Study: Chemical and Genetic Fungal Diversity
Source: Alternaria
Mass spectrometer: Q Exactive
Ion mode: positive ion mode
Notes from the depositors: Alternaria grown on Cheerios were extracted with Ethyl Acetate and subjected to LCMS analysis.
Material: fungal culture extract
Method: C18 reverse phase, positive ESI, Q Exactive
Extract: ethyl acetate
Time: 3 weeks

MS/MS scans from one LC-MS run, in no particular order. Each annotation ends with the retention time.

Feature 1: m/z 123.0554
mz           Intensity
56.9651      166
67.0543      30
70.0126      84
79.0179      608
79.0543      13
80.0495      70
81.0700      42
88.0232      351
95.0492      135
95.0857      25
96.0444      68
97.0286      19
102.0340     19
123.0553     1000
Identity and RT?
C6H7N2O+; most likely C6H6N2O as [M+H]+. No structure assigned. Likely class: Pyridines and derivatives. Estimated probability 0.95. It comes off at 3.14 min.
Structure candidates for C6H6N2O [M+H]+, most likely first: Nicotinamide, NC(=O)c1cccnc1 (20%); none of these (80%)
Peaks: 67.0543 = C5H7+ (loss of CN2O); 79.0179 = C5H3O+ (loss of CH4N2); 80.0495 = C5H6N+ (loss of HNCO); 96.0444 = C5H6NO+ (loss of HCN); 123.0553 = precursor

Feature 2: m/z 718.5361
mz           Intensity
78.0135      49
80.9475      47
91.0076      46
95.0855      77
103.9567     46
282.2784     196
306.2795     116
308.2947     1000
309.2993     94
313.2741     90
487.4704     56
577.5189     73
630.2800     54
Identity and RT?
Lipid PE 34:1 (C39H76NO8P, [M+H]+); chains and positions are not fixed. Estimated probability 0.91. It comes off at 6.37 min.
Peaks: 95.0855 = C7H11+; 282.2784 = C18H36NO+; 306.2795 = C20H36NO+; 308.2947 = C20H38NO+; 313.2741 = C19H37O3+; 577.5189 = C37H69O4+

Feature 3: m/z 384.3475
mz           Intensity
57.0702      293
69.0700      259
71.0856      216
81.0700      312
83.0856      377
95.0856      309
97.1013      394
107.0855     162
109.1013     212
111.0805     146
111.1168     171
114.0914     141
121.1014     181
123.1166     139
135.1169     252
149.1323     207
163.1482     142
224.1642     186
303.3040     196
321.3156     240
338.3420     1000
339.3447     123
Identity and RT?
C23H46NO3+; most likely C23H45NO3 as [M+H]+. No structure assigned. Estimated probability 0.94. It comes off at 8.49 min.
Structure candidates for C23H45NO3 [M+H]+, most likely first: 23-amino-23-oxotricosanoic acid, NC(=O)CCCCCCCCCCCCCCCCCCCCCC(=O)O (18%); N-Stearoyl valine, CCCCCCCCCCCCCCCCCC(=O)NC(C(=O)O)C(C)C (5%); none of these (77%)
Peaks: 57.0702 = C4H9+; 69.0700 = C5H9+; 71.0856 = C5H11+; 81.0700 = C6H9+; 83.0856 = C6H11+; 95.0856 = C7H11+; 97.1013 = C7H13+; 107.0855 = C8H11+; 109.1013 = C8H13+; 111.0805 = C7H11O+; 111.1168 = C8H15+; 114.0914 = C6H12NO+; 121.1014 = C9H13+; 123.1166 = C9H15+; 135.1169 = C10H15+; 149.1323 = C11H17+; 163.1482 = C12H19+; 303.3040 = C22H39+ (loss of CH7NO3); 321.3156 = C22H41O+ (loss of CH5NO2); 338.3420 = C22H44NO+ (loss of CH2O2)

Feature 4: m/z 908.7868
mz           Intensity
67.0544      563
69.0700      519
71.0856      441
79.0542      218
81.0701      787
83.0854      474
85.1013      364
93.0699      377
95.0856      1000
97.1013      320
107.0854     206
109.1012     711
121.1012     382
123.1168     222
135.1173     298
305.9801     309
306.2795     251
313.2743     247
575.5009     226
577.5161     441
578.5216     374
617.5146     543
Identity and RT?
Composition C55H106NO8+; not identified further. Estimated probability 0.92. It comes off at 10.13 min.
Peaks: 67.0544 = C5H7+; 69.0700 = C5H9+; 71.0856 = C5H11+; 79.0542 = C6H7+; 81.0701 = C6H9+; 83.0854 = C6H11+; 85.1013 = C6H13+; 93.0699 = C7H9+; 95.0856 = C7H11+; 97.1013 = C7H13+; 107.0854 = C8H11+; 109.1012 = C8H13+; 121.1012 = C9H13+; 123.1168 = C9H15+; 135.1173 = C10H15+; 306.2795 = C20H36NO+; 313.2743 = C19H37O3+

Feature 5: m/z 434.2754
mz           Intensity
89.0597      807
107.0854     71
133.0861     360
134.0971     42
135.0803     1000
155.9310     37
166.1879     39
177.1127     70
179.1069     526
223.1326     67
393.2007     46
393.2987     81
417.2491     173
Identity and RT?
C21H40NO8+; most likely C21H36O8 as [M+NH4]+. No structure assigned. Estimated probability 0.93. It comes off at 4.61 min.
Peaks: 89.0597 = C4H9O2+; 107.0854 = C8H11+; 133.0861 = C6H13O3+; 135.0803 = C9H11O+; 177.1127 = C8H17O4+; 179.1069 = C11H15O2+; 223.1326 = C13H19O3+; 417.2491 = C21H37O8+ (loss of NH3)

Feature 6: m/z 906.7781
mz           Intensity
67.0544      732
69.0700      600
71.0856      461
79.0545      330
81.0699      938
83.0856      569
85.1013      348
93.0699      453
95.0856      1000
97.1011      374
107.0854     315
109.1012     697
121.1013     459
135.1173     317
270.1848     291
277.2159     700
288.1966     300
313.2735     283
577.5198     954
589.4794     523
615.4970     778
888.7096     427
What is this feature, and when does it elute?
Composition C55H104NO8+; not identified further. Estimated probability 0.93. It comes off at 10.15 min.
Peaks: 67.0544 = C5H7+; 69.0700 = C5H9+; 71.0856 = C5H11+; 79.0545 = C6H7+; 81.0699 = C6H9+; 83.0856 = C6H11+; 85.1013 = C6H13+; 93.0699 = C7H9+; 95.0856 = C7H11+; 97.1011 = C7H13+; 107.0854 = C8H11+; 109.1012 = C8H13+; 121.1013 = C9H13+; 135.1173 = C10H15+; 270.1848 = C18H24NO+; 277.2159 = C18H29O2+; 288.1966 = C18H26NO2+; 313.2735 = C19H37O3+; 577.5198 = C37H69O4+
